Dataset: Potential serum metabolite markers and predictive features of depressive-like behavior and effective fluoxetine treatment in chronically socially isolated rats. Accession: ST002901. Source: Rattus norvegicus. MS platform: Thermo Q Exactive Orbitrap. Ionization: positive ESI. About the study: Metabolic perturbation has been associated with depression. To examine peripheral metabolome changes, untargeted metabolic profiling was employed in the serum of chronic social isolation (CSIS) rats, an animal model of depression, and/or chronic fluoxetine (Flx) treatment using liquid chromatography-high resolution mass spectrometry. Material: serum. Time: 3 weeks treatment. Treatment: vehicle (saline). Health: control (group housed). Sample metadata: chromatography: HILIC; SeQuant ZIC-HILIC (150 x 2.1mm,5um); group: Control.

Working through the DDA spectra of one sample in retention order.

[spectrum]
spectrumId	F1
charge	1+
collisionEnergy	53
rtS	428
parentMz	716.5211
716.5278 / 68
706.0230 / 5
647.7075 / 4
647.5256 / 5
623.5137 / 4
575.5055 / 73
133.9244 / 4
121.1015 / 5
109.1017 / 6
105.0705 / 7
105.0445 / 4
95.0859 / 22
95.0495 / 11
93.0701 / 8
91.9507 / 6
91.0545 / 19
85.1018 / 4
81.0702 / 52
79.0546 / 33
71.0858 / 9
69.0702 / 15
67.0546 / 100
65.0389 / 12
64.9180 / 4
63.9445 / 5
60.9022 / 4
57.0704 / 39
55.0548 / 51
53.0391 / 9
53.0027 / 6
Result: [M+H]+ of PE 34:2, C39H74NO8P (rule-based lipid annotation).
Peak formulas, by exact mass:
  716.5278: C39H75NO8P+ (precursor)
  575.5055: C37H67O4+
  121.1015: C9H13+
  109.1017: C8H13+
  105.0705: C8H9+
  95.0859: C7H11+
  95.0495: C6H7O+
  93.0701: C7H9+
  91.0545: C7H7+
  85.1018: C6H13+
  81.0702: C6H9+
  79.0546: C6H7+
  71.0858: C5H11+
  69.0702: C5H9+
  67.0546: C5H7+
  65.0389: C5H5+
  57.0704: C4H9+
  55.0548: C4H7+
  53.0391: C4H5+
  53.0027: C3HO+

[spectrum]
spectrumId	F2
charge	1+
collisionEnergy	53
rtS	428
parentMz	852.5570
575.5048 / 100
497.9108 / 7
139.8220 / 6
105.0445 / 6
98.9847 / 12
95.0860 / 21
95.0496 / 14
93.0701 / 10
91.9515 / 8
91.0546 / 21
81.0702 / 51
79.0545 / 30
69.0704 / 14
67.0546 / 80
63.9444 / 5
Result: PI 34:2, C43H79O13P, [M+NH4]+; phosphatidylinositol by its class-specific fragments.
Peak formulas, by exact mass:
  575.5048: C37H67O4+
  98.9847: H4O4P+
  95.0860: C7H11+
  95.0496: C6H7O+
  93.0701: C7H9+
  91.0546: C7H7+
  81.0702: C6H9+
  79.0545: C6H7+
  69.0704: C5H9+
  67.0546: C5H7+

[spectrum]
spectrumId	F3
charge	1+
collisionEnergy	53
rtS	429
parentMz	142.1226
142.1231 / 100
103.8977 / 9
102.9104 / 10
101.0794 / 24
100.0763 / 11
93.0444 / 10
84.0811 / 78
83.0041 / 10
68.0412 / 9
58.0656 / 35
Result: Ion formula C8H16NO+; adduct and structure open.
Peak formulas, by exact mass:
  142.1231: C8H16NO+ (precursor)
  100.0763: C5H10NO+
  84.0811: C5H10N+
  58.0656: C3H8N+

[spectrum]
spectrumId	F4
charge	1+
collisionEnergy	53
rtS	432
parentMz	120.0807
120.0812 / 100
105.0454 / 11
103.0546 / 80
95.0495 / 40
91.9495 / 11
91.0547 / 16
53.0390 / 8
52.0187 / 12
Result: Ion formula C8H10N+; adduct and structure open. May be an in-source fragment.
Peak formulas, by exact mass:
  120.0812: C8H10N+ (precursor)
  103.0546: C8H7+
  91.0547: C7H7+
  53.0390: C4H5+
  52.0187: C3H2N+

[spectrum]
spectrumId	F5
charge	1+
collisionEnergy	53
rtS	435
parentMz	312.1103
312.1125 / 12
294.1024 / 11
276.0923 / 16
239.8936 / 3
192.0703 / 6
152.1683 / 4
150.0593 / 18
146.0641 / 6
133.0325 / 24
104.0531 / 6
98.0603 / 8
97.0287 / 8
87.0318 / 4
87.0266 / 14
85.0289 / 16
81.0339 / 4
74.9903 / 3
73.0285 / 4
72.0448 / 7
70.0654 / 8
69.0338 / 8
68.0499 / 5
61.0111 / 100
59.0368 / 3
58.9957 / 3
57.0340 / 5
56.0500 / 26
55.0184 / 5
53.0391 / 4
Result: Ion C11H22NO7S+, likely [M+H]+ of C11H21NO7S; structure open.
Peak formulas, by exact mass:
  312.1125: C11H22NO7S+ (precursor)
  294.1024: C11H20NO6S+
  192.0703: C7H14NO3S+
  150.0593: C5H12NO2S+
  146.0641: C6H12NOS+
  133.0325: C5H9O2S+
  104.0531: C4H10NS+
  98.0603: C5H8NO+
  97.0287: C5H5O2+
  87.0266: C4H7S+
  85.0289: C4H5O2+
  72.0448: C3H6NO+
  70.0654: C4H8N+
  69.0338: C4H5O+
  68.0499: C4H6N+
  61.0111: C2H5S+
  57.0340: C3H5O+
  56.0500: C3H6N+
  55.0184: C3H3O+

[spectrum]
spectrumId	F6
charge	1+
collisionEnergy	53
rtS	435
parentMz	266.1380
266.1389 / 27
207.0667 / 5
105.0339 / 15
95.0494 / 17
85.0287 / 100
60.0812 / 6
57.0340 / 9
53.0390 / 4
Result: Ion formula C14H20NO4+; adduct and structure open.
Peak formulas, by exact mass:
  266.1389: C14H20NO4+ (precursor)
  207.0667: C11H11O4+
  105.0339: C7H5O+
  95.0494: C6H7O+
  85.0287: C4H5O2+
  60.0812: C3H10N+
  57.0340: C3H5O+
  53.0390: C4H5+

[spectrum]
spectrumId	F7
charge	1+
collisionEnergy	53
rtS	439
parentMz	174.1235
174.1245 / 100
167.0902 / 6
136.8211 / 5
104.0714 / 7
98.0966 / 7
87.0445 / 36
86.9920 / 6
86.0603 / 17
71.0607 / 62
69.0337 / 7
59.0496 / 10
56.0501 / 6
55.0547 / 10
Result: Ion C7H16N3O2+, likely [M+H]+ of C7H15N3O2; structure open.
Possible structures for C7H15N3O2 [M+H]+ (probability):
  4-[[amino(dimethylamino)methylidene]amino]butanoic acid, CN(C)C(N)=NCCCC(=O)O (0.08)
  CN=C(NC)NCCCC(=O)O (in silico) (0.07)
  not listed (0.85)
Peak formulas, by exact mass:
  174.1245: C7H16N3O2+ (precursor)
  104.0714: C4H10NO2+
  98.0966: C6H12N+
  87.0445: C4H7O2+
  86.0603: C4H8NO+
  71.0607: C3H7N2+
  69.0337: C4H5O+
  59.0496: C3H7O+
  56.0501: C3H6N+
  55.0547: C4H7+

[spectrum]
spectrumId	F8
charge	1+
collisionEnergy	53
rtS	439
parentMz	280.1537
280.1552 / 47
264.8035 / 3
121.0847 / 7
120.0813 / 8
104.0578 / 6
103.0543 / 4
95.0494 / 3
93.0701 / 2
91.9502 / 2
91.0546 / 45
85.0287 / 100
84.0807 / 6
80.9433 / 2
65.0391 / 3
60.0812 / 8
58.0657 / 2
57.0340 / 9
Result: Ion formula C15H22NO4+; adduct and structure open. Class: Fatty Acyls.
Peak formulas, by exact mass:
  280.1552: C15H22NO4+ (precursor)
  120.0813: C8H10N+
  91.0546: C7H7+
  85.0287: C4H5O2+
  84.0807: C5H10N+
  60.0812: C3H10N+
  57.0340: C3H5O+

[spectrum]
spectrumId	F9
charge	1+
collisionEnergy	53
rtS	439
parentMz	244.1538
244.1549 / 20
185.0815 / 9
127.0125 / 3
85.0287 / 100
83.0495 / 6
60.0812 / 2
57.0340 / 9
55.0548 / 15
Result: [M]+ of CAR 5:1, C12H22NO4; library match, given at the level the spectrum supports. Compound class: acylcarnitine.
Peak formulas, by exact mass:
  244.1549: C12H22NO4+ (precursor)
  85.0287: C4H5O2+
  83.0495: C5H7O+
  60.0812: C3H10N+
  57.0340: C3H5O+
  55.0548: C4H7+

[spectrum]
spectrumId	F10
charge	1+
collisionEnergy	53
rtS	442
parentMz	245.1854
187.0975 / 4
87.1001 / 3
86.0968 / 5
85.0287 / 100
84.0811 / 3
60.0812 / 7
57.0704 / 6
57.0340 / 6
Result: Ion formula C12H25N2O3+; adduct and structure open.
Peak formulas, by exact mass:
  86.0968: C5H12N+
  85.0287: C4H5O2+
  60.0812: C3H10N+
  57.0704: C4H9+
  57.0340: C3H5O+

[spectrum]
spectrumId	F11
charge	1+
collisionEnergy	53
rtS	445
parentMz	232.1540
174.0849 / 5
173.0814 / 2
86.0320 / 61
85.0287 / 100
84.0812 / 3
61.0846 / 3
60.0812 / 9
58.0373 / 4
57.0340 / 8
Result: C11H21NO4, seen as [M+H]+: CAR 4:0. (acylcarnitine).
Peak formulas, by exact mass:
  85.0287: C4H5O2+
  84.0812: C5H10N+
  60.0812: C3H10N+
  57.0340: C3H5O+

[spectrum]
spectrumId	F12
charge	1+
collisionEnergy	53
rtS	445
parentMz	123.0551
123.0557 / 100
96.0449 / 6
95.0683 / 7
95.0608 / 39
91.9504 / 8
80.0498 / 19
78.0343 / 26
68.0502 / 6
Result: Ion C6H7N2O+, likely [M+H]+ of C6H6N2O; structure open.
Possible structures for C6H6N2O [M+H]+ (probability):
  Nicotinamide, NC(=O)c1cccnc1 (0.07)
  2-amino-4-iminocyclohexa-2,5-dien-1-one, N=C1C=CC(=O)C(N)=C1 (0.06)
  Isonicotinamide, NC(=O)c1ccncc1 (0.06)
  4,5-dihydro-1H-pyrrolo[3,4-b]pyrrol-6-one, O=C1NCc2cc[nH]c21 (0.03)
  not listed (0.78)
Peak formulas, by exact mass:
  123.0557: C6H7N2O+ (precursor)
  96.0449: C5H6NO+
  95.0608: C5H7N2+
  80.0498: C5H6N+
  78.0343: C5H4N+
  68.0502: C4H6N+

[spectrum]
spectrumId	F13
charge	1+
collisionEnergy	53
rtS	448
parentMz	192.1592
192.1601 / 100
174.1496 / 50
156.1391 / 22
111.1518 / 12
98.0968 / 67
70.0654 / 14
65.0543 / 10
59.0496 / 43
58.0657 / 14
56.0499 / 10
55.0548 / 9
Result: Tentative: Triisopropanolamine (C9H21NO3, [M+H]+), CC(O)CN(CC(C)O)CC(C)O, or a close isomer.
Peak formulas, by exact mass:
  192.1601: C9H22NO3+ (precursor)
  174.1496: C9H20NO2+
  156.1391: C9H18NO+
  98.0968: C6H12N+
  70.0654: C4H8N+
  59.0496: C3H7O+
  58.0657: C3H8N+
  56.0499: C3H6N+
  55.0548: C4H7+

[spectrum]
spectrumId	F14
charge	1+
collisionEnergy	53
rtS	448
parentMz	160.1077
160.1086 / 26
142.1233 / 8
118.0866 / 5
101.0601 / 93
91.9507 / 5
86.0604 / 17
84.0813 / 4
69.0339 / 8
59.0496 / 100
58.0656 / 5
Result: Ion C6H14N3O2+, likely [M+H]+ of C6H13N3O2; structure open. Class: Carboxylic acids and derivatives.
Possible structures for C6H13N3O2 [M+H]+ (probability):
  Guanidinobutyric acid methyl ester, COC(=O)CCCNC(=N)N (0.49)
  not listed (0.51)
Peak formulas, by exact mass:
  160.1086: C6H14N3O2+ (precursor)
  118.0866: C5H12NO2+
  101.0601: C5H9O2+
  86.0604: C4H8NO+
  84.0813: C5H10N+
  69.0339: C4H5O+
  59.0496: C3H7O+
  58.0656: C3H8N+

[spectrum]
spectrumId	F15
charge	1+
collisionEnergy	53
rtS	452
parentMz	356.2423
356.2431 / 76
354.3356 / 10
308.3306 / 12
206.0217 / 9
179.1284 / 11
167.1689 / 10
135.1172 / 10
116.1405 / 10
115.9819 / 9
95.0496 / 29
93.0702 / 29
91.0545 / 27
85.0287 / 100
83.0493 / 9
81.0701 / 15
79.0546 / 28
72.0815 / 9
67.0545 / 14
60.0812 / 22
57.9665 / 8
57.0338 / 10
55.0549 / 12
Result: Lipid: CAR 12:2;O (C19H33NO5, [M+H]+).
Peak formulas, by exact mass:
  356.2431: C19H34NO5+ (precursor)
  179.1284: C8H19O4+
  135.1172: C10H15+
  95.0496: C6H7O+
  93.0702: C7H9+
  91.0545: C7H7+
  85.0287: C4H5O2+
  83.0493: C5H7O+
  81.0701: C6H9+
  79.0546: C6H7+
  72.0815: C4H10N+
  67.0545: C5H7+
  60.0812: C3H10N+
  57.0338: C3H5O+
  55.0549: C4H7+

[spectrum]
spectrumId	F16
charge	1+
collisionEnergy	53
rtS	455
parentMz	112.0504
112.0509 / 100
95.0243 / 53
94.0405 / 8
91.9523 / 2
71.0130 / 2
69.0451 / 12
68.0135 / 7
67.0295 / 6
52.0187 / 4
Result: C4H5N3O, seen as [M+H]+. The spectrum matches Cytosine, O=c1nccc(N)[nH]1 (MSI level 2). No standard was run, so an isomer is possible. Compound class: Organoheterocyclic compounds / Diazines.
Peak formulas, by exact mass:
  112.0509: C4H6N3O+ (precursor)
  95.0243: C4H3N2O+
  94.0405: C4H4N3+
  69.0451: C3H5N2+
  68.0135: C3H2NO+
  67.0295: C3H3N2+
  52.0187: C3H2N+

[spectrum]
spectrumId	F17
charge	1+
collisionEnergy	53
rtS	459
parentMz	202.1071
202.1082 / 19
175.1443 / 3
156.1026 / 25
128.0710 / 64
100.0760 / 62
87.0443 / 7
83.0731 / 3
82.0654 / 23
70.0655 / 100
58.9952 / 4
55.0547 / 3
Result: Ion formula C9H16NO4+; adduct and structure open. Class: Carboxylic acids and derivatives.
Peak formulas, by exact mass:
  202.1082: C9H16NO4+ (precursor)
  156.1026: C8H14NO2+
  128.0710: C6H10NO2+
  100.0760: C5H10NO+
  87.0443: C4H7O2+
  82.0654: C5H8N+
  70.0655: C4H8N+

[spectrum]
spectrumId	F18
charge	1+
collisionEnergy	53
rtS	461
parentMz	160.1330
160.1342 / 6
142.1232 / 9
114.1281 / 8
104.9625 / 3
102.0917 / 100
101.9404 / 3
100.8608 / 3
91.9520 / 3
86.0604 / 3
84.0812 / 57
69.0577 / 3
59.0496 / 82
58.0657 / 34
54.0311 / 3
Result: Ion formula C8H18NO2+; adduct and structure open.
Peak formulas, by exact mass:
  160.1342: C8H18NO2+ (precursor)
  142.1232: C8H16NO+
  114.1281: C7H16N+
  102.0917: C5H12NO+
  84.0812: C5H10N+
  59.0496: C3H7O+
  58.0657: C3H8N+
